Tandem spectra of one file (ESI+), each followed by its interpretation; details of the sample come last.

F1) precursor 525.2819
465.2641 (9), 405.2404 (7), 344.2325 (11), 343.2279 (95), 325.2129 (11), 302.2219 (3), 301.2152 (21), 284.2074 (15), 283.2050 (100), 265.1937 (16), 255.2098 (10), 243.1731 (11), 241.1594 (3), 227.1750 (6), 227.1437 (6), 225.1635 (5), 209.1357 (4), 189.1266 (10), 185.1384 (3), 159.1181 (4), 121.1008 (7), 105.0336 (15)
The ion is C31H41O7+. RT 6.5 min.

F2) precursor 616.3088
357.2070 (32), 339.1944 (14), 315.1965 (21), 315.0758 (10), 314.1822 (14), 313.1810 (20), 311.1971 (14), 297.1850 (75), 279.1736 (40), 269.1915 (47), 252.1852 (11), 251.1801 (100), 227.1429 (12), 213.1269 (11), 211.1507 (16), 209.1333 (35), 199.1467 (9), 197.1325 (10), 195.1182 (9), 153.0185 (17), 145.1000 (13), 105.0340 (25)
Main product ions: 297.1850 C20H25O2+, 251.1801 C19H23+. The ion is C33H46NO10+. RT 6.5 min.

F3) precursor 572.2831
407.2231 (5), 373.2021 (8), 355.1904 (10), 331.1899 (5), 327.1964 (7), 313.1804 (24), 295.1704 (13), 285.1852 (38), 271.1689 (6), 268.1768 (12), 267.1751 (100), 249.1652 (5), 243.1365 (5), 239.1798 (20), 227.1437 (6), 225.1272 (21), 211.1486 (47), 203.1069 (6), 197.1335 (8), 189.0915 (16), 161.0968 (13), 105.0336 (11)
Fragment formulas: 313.1804 C20H25O3+, 285.1852 C19H25O2+, 267.1751 C19H23O+, 211.1486 C16H19+. Ion C31H42NO9+, likely [M+NH4]+ of C31H38O9; structure open. RT 6.6 min.

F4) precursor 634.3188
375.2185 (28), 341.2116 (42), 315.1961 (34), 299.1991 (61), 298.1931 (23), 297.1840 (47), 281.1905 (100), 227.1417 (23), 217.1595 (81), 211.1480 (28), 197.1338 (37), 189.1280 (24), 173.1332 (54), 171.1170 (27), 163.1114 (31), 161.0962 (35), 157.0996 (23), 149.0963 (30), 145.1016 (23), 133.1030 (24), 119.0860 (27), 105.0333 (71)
Assigned ions: 281.1905 C20H25O+, 105.0333 C7H5O+. The ion is C33H48NO11+. RT 6.6 min.

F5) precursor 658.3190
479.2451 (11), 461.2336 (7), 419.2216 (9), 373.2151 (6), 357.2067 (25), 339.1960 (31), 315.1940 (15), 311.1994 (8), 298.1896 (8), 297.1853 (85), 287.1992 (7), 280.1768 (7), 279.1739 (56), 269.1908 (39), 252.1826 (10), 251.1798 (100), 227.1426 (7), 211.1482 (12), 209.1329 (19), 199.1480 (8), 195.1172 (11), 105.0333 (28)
Assigned ions: 297.1853 C20H25O2+, 279.1739 C20H23O+, 269.1908 C19H25O+, 251.1798 C19H23+. Ion C35H48NO11+, likely [M+NH4]+ of C35H44O11; structure open. RT 6.6 min.

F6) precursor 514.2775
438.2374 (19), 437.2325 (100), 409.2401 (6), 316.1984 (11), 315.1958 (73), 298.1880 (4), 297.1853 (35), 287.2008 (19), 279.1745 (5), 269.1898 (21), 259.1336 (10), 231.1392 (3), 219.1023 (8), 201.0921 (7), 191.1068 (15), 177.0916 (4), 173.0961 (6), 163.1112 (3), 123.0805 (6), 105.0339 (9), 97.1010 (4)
Fragment formulas: 437.2325 C27H33O5+, 315.1958 C20H27O3+, 297.1853 C20H25O2+, 287.2008 C19H27O2+, 269.1898 C19H25O+, 191.1068 C12H15O2+. Ion C29H40NO7+, likely [M+NH4]+ of C29H36O7; structure open. RT 6.6 min.

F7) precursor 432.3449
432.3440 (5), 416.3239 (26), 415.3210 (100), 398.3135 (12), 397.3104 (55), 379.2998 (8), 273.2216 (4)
Peaks explained: 415.3210 C27H43O3+, 397.3104 C27H41O2+, 379.2998 C27H39O+. The ion is C27H46NO3+. RT 6.7 min.

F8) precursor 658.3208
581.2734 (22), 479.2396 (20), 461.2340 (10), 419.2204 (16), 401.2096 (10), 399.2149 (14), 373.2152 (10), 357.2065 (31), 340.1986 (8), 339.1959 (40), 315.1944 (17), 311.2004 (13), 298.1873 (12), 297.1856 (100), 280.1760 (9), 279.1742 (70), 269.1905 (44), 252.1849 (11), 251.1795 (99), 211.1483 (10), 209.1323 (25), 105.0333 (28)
Fragments: 297.1856 C20H25O2+, 251.1795 C19H23+. Ion C35H48NO11+, likely [M+NH4]+ of C35H44O11; structure open. RT 6.7 min.

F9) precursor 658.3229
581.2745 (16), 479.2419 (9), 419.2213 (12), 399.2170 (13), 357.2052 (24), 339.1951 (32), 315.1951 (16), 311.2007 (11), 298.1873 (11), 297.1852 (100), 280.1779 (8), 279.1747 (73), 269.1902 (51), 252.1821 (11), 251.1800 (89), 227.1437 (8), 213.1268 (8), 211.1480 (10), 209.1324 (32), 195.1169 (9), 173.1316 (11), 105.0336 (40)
Fragments: 297.1852 C20H25O2+, 251.1800 C19H23+. Ion C35H48NO11+, likely [M+NH4]+ of C35H44O11; structure open. RT 6.8 min.

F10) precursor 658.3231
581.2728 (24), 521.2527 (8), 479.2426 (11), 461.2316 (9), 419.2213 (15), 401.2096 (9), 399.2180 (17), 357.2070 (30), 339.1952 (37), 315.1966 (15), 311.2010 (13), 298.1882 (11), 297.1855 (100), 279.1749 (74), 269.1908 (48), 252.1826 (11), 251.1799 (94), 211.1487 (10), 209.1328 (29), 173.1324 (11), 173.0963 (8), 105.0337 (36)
Fragment formulas: 339.1952 C22H27O3+, 297.1855 C20H25O2+, 279.1749 C20H23O+, 269.1908 C19H25O+, 251.1799 C19H23+, 105.0337 C7H5O+. The ion is C35H48NO11+. RT 6.8 min.

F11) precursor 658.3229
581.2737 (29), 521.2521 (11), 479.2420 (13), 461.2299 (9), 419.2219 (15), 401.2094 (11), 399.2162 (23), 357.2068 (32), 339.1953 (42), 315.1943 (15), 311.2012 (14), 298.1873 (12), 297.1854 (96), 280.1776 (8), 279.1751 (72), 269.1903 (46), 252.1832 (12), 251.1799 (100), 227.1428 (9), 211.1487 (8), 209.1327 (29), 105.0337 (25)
Assigned ions: 297.1854 C20H25O2+, 251.1799 C19H23+. Ion C35H48NO11+, likely [M+NH4]+ of C35H44O11; structure open. RT 6.9 min.

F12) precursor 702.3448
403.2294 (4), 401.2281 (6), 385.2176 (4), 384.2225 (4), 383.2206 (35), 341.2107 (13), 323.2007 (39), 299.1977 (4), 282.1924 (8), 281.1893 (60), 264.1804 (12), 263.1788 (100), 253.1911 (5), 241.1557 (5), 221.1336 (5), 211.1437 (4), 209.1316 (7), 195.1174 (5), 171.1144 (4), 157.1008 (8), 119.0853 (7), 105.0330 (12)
Main product ions: 383.2206 C24H31O4+, 323.2007 C22H27O2+, 281.1893 C20H25O+, 263.1788 C20H23+. Ion C37H52NO12+, likely [M+NH4]+ of C37H48O12; structure open. RT 6.9 min.

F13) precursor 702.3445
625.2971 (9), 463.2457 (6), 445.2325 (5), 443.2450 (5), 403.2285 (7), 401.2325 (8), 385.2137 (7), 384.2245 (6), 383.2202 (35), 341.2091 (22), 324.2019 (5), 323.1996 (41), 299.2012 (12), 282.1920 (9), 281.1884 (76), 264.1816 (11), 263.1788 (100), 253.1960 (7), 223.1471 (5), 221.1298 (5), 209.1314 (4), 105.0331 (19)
Main product ions: 323.1996 C22H27O2+, 281.1884 C20H25O+, 263.1788 C20H23+. Ion C37H52NO12+, likely [M+NH4]+ of C37H48O12; structure open. RT 7.0 min.

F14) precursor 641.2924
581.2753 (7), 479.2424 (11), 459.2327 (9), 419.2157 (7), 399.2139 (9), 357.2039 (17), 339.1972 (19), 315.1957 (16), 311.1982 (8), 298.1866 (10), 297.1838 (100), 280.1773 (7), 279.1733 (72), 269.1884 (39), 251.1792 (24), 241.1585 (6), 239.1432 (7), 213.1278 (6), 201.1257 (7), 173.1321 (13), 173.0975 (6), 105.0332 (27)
Fragments: 357.2039 C22H29O4+, 297.1838 C20H25O2+, 279.1733 C20H23O+, 269.1884 C19H25O+, 251.1792 C19H23+, 105.0332 C7H5O+. The ion is C35H45O11+. RT 7.0 min.

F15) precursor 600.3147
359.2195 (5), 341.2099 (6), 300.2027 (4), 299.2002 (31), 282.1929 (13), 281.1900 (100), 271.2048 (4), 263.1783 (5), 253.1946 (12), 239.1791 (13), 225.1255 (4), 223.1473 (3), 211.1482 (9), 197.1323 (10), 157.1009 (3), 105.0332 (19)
Assigned ions: 299.2002 C20H27O2+, 281.1900 C20H25O+, 253.1946 C19H25+, 239.1791 C18H23+, 197.1323 C15H17+, 105.0332 C7H5O+. Ion C33H46NO9+, likely [M+NH4]+ of C33H42O9; structure open. Likely class: Prenol lipids. RT 7.1 min.

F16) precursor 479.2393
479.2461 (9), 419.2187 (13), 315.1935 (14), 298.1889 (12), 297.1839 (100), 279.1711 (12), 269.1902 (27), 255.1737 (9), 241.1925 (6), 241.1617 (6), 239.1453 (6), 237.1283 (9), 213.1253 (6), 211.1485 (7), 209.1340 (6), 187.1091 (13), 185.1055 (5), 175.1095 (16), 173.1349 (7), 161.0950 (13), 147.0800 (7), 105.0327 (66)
Fragments: 297.1839 C20H25O2+, 269.1902 C19H25O+, 105.0327 C7H5O+. The ion is C29H35O6+. Likely class: Prenol lipids. RT 7.1 min.
Candidates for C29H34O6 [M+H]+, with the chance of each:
CC(=O)OC1C(C)=CC23C(=O)C(C=C(C)C(OC(=O)c4ccccc4)C12O)C1C(CC3C)C1(C)C 0.12
CC(=O)OC1C(C)=CC2(OC(=O)c3ccccc3)C(=O)C(C)=CC3C(CCC4(C)OC4C12)C3(C)C 0.09
not listed 0.79

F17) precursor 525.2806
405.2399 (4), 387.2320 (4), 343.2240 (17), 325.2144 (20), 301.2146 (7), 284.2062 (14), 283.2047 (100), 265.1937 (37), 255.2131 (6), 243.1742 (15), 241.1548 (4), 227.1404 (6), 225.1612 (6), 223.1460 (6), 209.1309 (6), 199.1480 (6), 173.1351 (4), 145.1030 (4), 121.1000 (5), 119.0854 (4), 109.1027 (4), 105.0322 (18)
Main product ions: 283.2047 C20H27O+, 265.1937 C20H25+. The ion is C31H41O7+. RT 7.2 min.

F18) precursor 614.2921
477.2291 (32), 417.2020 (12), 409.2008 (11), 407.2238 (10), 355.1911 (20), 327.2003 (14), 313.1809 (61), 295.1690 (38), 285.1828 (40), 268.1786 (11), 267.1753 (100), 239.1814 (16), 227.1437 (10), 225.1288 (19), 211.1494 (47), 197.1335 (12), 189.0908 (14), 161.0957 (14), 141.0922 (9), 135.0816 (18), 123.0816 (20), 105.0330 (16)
Fragment formulas: 295.1690 C20H23O2+, 285.1828 C19H25O2+, 267.1753 C19H23O+. The ion is C33H44NO10+. RT 7.3 min.

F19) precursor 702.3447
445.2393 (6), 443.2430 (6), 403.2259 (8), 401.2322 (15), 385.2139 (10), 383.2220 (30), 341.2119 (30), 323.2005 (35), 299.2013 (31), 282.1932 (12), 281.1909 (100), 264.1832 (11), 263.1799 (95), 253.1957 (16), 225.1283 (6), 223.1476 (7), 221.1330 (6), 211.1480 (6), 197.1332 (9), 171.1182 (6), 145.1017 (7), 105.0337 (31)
Assigned ions: 323.2005 C22H27O2+, 299.2013 C20H27O2+, 281.1909 C20H25O+, 263.1799 C20H23+. Ion C37H52NO12+, likely [M+NH4]+ of C37H48O12; structure open. RT 7.3 min.

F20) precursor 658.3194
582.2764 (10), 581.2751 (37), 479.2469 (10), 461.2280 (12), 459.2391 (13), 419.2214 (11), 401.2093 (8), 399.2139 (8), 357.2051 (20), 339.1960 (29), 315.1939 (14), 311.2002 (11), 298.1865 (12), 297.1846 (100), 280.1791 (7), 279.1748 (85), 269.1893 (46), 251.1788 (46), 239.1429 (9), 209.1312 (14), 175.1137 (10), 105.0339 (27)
Peaks explained: 581.2751 C33H41O9+, 339.1960 C22H27O3+, 297.1846 C20H25O2+, 279.1748 C20H23O+, 269.1893 C19H25O+, 251.1788 C19H23+. Ion C35H48NO11+, likely [M+NH4]+ of C35H44O11; structure open. RT 7.4 min.

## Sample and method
Source given for the study: eudicotyledons
Instrument: Maxis II q-TOF
Study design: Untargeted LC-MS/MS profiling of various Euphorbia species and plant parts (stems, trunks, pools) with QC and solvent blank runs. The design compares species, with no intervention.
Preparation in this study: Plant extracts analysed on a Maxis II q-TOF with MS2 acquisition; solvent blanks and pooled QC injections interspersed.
Data set: Various plant parts
Tags: Euphorbia, LC-MS
Accession: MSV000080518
